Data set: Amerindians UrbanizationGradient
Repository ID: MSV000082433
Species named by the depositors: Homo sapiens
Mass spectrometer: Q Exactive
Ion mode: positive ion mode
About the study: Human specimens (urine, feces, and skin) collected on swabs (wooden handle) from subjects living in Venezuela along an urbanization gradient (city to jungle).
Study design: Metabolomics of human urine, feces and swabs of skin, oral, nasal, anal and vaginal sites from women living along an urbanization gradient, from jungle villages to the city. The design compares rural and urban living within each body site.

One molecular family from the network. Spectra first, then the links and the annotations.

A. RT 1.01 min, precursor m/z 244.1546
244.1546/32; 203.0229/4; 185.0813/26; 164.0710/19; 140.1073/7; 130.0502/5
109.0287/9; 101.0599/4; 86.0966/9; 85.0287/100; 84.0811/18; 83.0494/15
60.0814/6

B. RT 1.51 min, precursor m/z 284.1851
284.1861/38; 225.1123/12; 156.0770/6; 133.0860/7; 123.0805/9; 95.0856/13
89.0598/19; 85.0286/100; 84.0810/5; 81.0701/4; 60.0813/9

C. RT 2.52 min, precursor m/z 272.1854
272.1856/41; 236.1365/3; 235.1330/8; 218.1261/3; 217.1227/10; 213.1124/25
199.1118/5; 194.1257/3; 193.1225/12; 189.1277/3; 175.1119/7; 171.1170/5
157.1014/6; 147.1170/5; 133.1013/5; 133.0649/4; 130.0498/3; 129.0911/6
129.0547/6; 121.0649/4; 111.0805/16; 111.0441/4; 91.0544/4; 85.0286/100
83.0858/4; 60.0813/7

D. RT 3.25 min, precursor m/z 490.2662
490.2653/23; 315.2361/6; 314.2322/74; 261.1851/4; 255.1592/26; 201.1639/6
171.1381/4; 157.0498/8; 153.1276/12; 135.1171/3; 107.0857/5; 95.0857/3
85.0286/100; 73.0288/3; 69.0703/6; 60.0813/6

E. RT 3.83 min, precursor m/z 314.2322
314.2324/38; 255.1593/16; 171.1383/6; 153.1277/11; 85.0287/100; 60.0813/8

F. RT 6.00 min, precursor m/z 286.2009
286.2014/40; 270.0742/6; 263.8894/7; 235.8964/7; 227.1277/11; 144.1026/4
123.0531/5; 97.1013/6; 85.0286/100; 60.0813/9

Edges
E - B: 30.0471 (+C2H6)
E - F: 28.0313 (+C2H4)
E - A: 70.0776 (+C5H10)
D - E: 176.0341 (+C6H8O6)
E - C: 42.0468 (+C3H6)

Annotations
E: CAR 10:1, C17H32NO4, [M]+ (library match). (acylcarnitine)
B: Lipid: CAR 8:2 (C15H25NO4, [M+H]+). The chain is known only by its carbons and double bonds.
F: acylcarnitine; CAR 8:1; C15H27NO4; [M+H]+.
A: [M+H]+ of CAR 5:1, C12H21NO4 (rule-based lipid annotation).
D: The ion is C23H40NO10+. Likely class: Fatty Acyls.
C: Lipid: CAR 7:1 (C14H25NO4, [M+H]+). The chain is known only by its carbons and double bonds.
